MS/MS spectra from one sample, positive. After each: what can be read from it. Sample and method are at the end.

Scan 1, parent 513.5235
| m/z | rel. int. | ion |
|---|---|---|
| 95.0858 | 999 | C7H11+ |
| 81.0703 | 859 | C6H9+ |
| 109.1013 | 556 | C8H13+ |
| 97.1014 | 550 | C7H13+ |
| 83.0859 | 494 | C6H11+ |
| 67.0548 | 394 | C5H7+ |
| 69.0704 | 394 | C5H9+ |
| 89.0600 | 377 |  |
| 57.0706 | 366 | C4H9+ |
| 123.1167 | 323 | C9H15+ |
| 111.1170 | 298 | C8H15+ |
| 219.1738 | 278 |  |
| 71.0861 | 269 | C5H11+ |
| 133.0858 | 216 |  |
| 85.1015 | 172 | C6H13+ |
| 137.1323 | 150 | C10H17+ |
| 55.0549 | 147 | C4H7+ |
| 296.1383 | 95 |  |
| 125.1324 | 93 | C9H17+ |
| 151.1479 | 92 | C11H19+ |
| 96.0891 | 76 |  |
| 82.0736 | 51 |  |
Likely formula C33H68O3 ([M+H]+, ion C33H69O3+). Likely class: Fatty Acyls. Eluted at 62.0 min.

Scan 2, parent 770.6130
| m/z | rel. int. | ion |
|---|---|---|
| 262.2523 | 999 | C18H32N+ |
| 263.2563 | 180 |  |
| 95.0858 | 131 | C7H11+ |
| 81.0703 | 107 | C6H9+ |
| 494.1910 | 98 |  |
| 462.1650 | 94 |  |
| 313.2733 | 93 | C19H37O3+ |
| 184.0730 | 83 |  |
| 280.2629 | 81 | C18H34NO+ |
| 250.2525 | 77 | C17H32N+ |
| 109.1014 | 76 | C8H13+ |
| 83.0860 | 71 | C6H11+ |
| 121.1012 | 70 | C9H13+ |
| 67.0548 | 65 | C5H7+ |
| 97.1013 | 59 | C7H13+ |
| 135.1167 | 58 | C10H15+ |
| 107.0857 | 57 | C8H11+ |
| 57.0706 | 55 | C4H9+ |
| 71.0860 | 50 | C5H11+ |
| 133.1007 | 49 | C10H13+ |
| 337.2737 | 48 | C21H37O3+ |
| 93.0703 | 48 | C7H9+ |
Likely formula C44H83NO9 ([M+H]+, ion C44H84NO9+). Likely class: Sphingolipids. Eluted at 62.2 min.

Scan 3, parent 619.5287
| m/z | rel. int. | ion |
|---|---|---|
| 95.0858 | 999 | C7H11+ |
| 81.0703 | 779 | C6H9+ |
| 341.3045 | 732 | C21H41O3+ |
| 261.2207 | 665 | C18H29O+ |
| 109.1013 | 573 | C8H13+ |
| 71.0861 | 487 | C5H11+ |
| 57.0706 | 471 | C4H9+ |
| 67.0548 | 459 | C5H7+ |
| 121.1012 | 382 | C9H13+ |
| 123.1168 | 363 | C9H15+ |
| 335.2573 | 354 |  |
| 135.1167 | 351 | C10H15+ |
| 107.0858 | 345 | C8H11+ |
| 85.1016 | 339 | C6H13+ |
| 93.0703 | 325 | C7H9+ |
| 149.1324 | 289 | C11H17+ |
| 83.0860 | 283 | C6H11+ |
| 69.0705 | 254 | C5H9+ |
| 119.0855 | 242 | C9H11+ |
| 97.1015 | 215 | C7H13+ |
| 133.1012 | 206 | C10H13+ |
| 173.1318 | 203 | C13H17+ |
Likely formula C39H70O5 ([M+H]+, ion C39H71O5+). Likely class: Glycerolipids. Eluted at 62.5 min.

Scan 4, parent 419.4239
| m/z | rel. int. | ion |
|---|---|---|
| 95.0858 | 999 | C7H11+ |
| 81.0703 | 719 | C6H9+ |
| 109.1013 | 611 | C8H13+ |
| 57.0706 | 520 | C4H9+ |
| 71.0861 | 492 | C5H11+ |
| 83.0860 | 403 | C6H11+ |
| 67.0548 | 400 | C5H7+ |
| 121.1011 | 380 | C9H13+ |
| 97.1015 | 341 | C7H13+ |
| 85.1016 | 303 | C6H13+ |
| 123.1168 | 283 | C9H15+ |
| 69.0705 | 281 | C5H9+ |
| 135.1167 | 269 | C10H15+ |
| 93.0702 | 202 | C7H9+ |
| 149.0232 | 197 |  |
| 111.1170 | 192 | C8H15+ |
| 89.0600 | 192 |  |
| 153.0542 | 181 |  |
| 212.1180 | 180 |  |
| 163.1479 | 175 | C12H19+ |
| 149.1324 | 173 | C11H17+ |
| 107.0856 | 171 | C8H11+ |
Composition C29H55O+; not identified further. Eluted at 63.0 min.

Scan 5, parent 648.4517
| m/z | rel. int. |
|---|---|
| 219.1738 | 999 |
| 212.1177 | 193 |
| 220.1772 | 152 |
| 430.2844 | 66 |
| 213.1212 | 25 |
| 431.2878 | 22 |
Unassigned. Eluted at 63.0 min.

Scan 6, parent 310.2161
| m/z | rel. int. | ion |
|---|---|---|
| 219.1738 | 999 | C15H23O+ loss of C6H5N |
| 310.2157 | 924 | C21H28NO+ precursor |
| 254.1532 | 502 |  |
| 72.0449 | 369 | C3H6NO+ |
| 93.0576 | 351 | C6H7N+• |
| 104.0497 | 133 | C7H6N+ |
| 255.1564 | 122 |  |
| 114.0914 | 93 | C6H12NO+ |
| 220.1772 | 73 |  |
| 142.1223 | 72 | C8H16NO+ |
| 128.1068 | 70 | C7H14NO+ |
| 57.0706 | 64 | C4H9+ |
| 212.1181 | 62 |  |
| 69.0704 | 53 | C5H9+ |
| 83.0859 | 51 | C6H11+ |
| 308.1744 | 47 |  |
| 95.0858 | 43 | C7H11+ |
| 156.1379 | 38 |  |
| 97.1016 | 38 |  |
| 106.0653 | 37 |  |
| 86.0968 | 34 |  |
| 81.0702 | 33 |  |
Composition C21H28NO+; not identified further. Eluted at 63.1 min.

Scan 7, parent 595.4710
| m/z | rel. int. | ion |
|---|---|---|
| 95.0859 | 999 | C7H11+ |
| 81.0703 | 984 | C6H9+ |
| 534.2570 | 943 |  |
| 93.0702 | 805 | C7H9+ |
| 121.1012 | 698 | C9H13+ |
| 109.1013 | 636 | C8H13+ |
| 593.2755 | 597 |  |
| 107.0858 | 581 | C8H11+ |
| 219.1739 | 568 | C15H23O+ |
| 67.0548 | 566 | C5H7+ |
| 135.1167 | 463 | C10H15+ |
| 533.2538 | 451 |  |
| 79.0547 | 438 | C6H7+ |
| 133.1012 | 397 | C10H13+ |
| 159.1164 | 387 | C12H15+ |
| 149.1323 | 361 | C11H17+ |
| 119.0855 | 357 | C9H11+ |
| 147.1165 | 331 | C11H15+ |
| 69.0705 | 303 | C5H9+ |
| 105.0701 | 297 | C8H9+ |
| 123.1168 | 272 | C9H15+ |
| 161.1319 | 267 | C12H17+ |
Best ion formula, uncertain: C39H63O4+. Eluted at 63.3 min.

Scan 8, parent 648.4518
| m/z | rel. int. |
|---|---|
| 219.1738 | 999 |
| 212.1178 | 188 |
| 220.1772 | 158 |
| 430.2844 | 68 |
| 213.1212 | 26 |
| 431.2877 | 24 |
Unknown. Eluted at 63.6 min.

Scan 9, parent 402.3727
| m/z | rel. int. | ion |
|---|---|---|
| 91.0546 | 999 | C7H7+ |
| 402.3722 | 336 | C27H48NO+ precursor |
| 92.0579 | 77 |  |
| 95.0859 | 51 | C7H11+ |
| 81.0703 | 48 | C6H9+ |
| 109.1013 | 36 |  |
| 57.0706 | 33 |  |
| 71.0860 | 33 |  |
| 97.1015 | 29 |  |
| 83.0859 | 28 |  |
| 85.1016 | 24 |  |
| 123.1167 | 23 |  |
| 67.0548 | 20 |  |
Best formula C27H47NO as [M+H]+; not identified further. Eluted at 63.6 min.

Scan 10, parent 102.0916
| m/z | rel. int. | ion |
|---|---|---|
| 60.0450 | 999 | C2H6NO+ loss of C3H6 |
| 61.0403 | 683 |  |
| 102.0916 | 136 | C5H12NO+ precursor |
| 74.0970 | 33 |  |
| 58.0658 | 32 |  |
Composition C5H12NO+; not identified further. Eluted at 64.0 min.

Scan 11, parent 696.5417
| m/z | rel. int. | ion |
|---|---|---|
| 262.2524 | 999 | C18H32N+ |
| 263.2559 | 187 |  |
| 219.1740 | 131 | C15H23O+ |
| 250.2524 | 75 | C17H32N+ |
| 280.2628 | 66 |  |
| 212.1178 | 65 |  |
| 81.0704 | 60 | C6H9+ |
| 95.0858 | 59 | C7H11+ |
| 121.1012 | 55 | C9H13+ |
| 119.0855 | 54 | C9H11+ |
| 94.0654 | 52 | C6H8N+ |
| 107.0858 | 45 | C8H11+ |
| 67.0548 | 42 | C5H7+ |
| 93.0703 | 42 | C7H9+ |
| 135.1167 | 41 | C10H15+ |
| 109.1014 | 37 |  |
| 83.0859 | 34 |  |
| 69.0705 | 32 |  |
| 133.1010 | 32 |  |
| 57.0706 | 28 |  |
| 245.2262 | 27 |  |
| 97.1015 | 25 |  |
Composition C40H74NO8+; not identified further. Likely class: Sphingolipids. Eluted at 64.4 min.

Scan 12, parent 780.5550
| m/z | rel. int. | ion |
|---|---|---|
| 184.0731 | 999 | C5H15NO4P+ |
| 219.1740 | 335 | C15H23O+ |
| 81.0704 | 174 | C6H9+ |
| 95.0859 | 155 | C7H11+ |
| 109.1013 | 121 | C8H13+ |
| 121.1012 | 110 | C9H13+ |
| 151.0752 | 105 | C9H11O2+ |
| 107.0857 | 102 | C8H11+ |
| 189.0908 | 94 | C12H13O2+ |
| 86.0968 | 92 | C5H12N+ |
| 93.0703 | 86 | C7H9+ |
| 167.0701 | 79 | C9H11O3+ |
| 135.1169 | 74 | C10H15+ |
| 133.1011 | 68 | C10H13+ |
| 149.1323 | 61 | C11H17+ |
| 123.1168 | 60 | C9H15+ |
| 69.0705 | 60 | C5H9+ |
| 119.0856 | 58 | C9H11+ |
| 67.0549 | 54 | C5H7+ |
| 185.0764 | 53 |  |
| 147.1168 | 52 | C11H15+ |
| 191.1066 | 51 | C12H15O2+ |
Fragments are those of a phosphatidylcholine. Mass fits PC 36:5, C44H78NO8P, as [M+H]+. Only the total of carbons and double bonds is known. Eluted at 64.5 min.

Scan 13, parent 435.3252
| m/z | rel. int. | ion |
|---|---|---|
| 435.3249 | 999 | C30H43O2+ precursor |
| 57.0706 | 550 | C4H9+ |
| 219.1740 | 365 | C15H23O+ |
| 201.1635 | 223 | C15H21+ |
| 407.3313 | 169 | C29H43O+ loss of CO |
| 220.1774 | 165 |  |
| 233.1893 | 153 | C16H25O+ |
| 323.1999 | 142 |  |
| 379.2621 | 139 |  |
| 221.1807 | 127 |  |
| 267.1373 | 101 | C18H19O2+ |
| 229.1583 | 97 | C16H21O+ |
| 393.2767 | 90 |  |
| 351.2673 | 89 |  |
| 213.1212 | 84 |  |
| 222.1836 | 71 |  |
| 214.1241 | 68 |  |
| 247.2052 | 67 | C17H27O+ |
| 81.0703 | 66 | C6H9+ |
| 212.1176 | 65 |  |
| 95.0859 | 65 | C7H11+ |
| 380.2673 | 65 |  |
Composition C30H43O2+; not identified further. Eluted at 64.7 min.
Candidates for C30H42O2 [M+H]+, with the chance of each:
- CC(C)(C)C1=CC(=CC=C2C=C(C(C)(C)C)C(=O)C(C(C)(C)C)=C2)C=C(C(C)(C)C)C1=O: 46%
- CC(C)(C)c1cc(C2C(=O)Oc3c2cc(C(C)(C)C)cc3C(C)(C)C)cc(C(C)(C)C)c1: 5%
- something else: 49%

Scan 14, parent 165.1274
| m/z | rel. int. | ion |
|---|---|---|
| 165.1271 | 999 | C11H17O+ precursor |
| 95.0495 | 430 | C6H7O+ loss of C5H10 |
| 109.0649 | 198 | C7H9O+ loss of C4H8 |
| 137.0959 | 185 | C9H13O+ loss of C2H4 |
| 107.0858 | 157 | C8H11+ loss of C3H6O |
| 142.9668 | 110 |  |
| 109.1013 | 104 | C8H13+ loss of C3H4O |
| 147.1168 | 94 | C11H15+ loss of H2O |
| 163.1113 | 83 |  |
| 69.0705 | 63 | C5H9+ loss of C6H8O |
| 81.0704 | 59 | C6H9+ loss of C5H8O |
| 119.0858 | 58 | C9H11+ loss of C2H6O |
| 95.0857 | 56 | C7H11+ loss of C4H6O |
| 67.0548 | 46 | C5H7+ loss of C6H10O |
| 121.1011 | 45 | C9H13+ loss of C2H4O |
| 123.0914 | 41 |  |
| 163.1478 | 39 |  |
| 93.0701 | 39 | C7H9+ loss of C4H8O |
| 72.0448 | 39 |  |
| 123.0551 | 36 |  |
| 96.0527 | 35 |  |
| 88.0217 | 34 |  |
Composition C11H17O+; not identified further. Eluted at 64.9 min.

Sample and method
Sample origin: Nelumbo nucifera
Mass spectrometer: Q Exactive
Study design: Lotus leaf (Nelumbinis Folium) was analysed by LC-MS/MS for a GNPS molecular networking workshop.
This injection: method: Q Exactive; material: leaf
Study: Workshop molecular network
Tags: Lotus leaf (Nelumbinis Folium), GNPS
MassIVE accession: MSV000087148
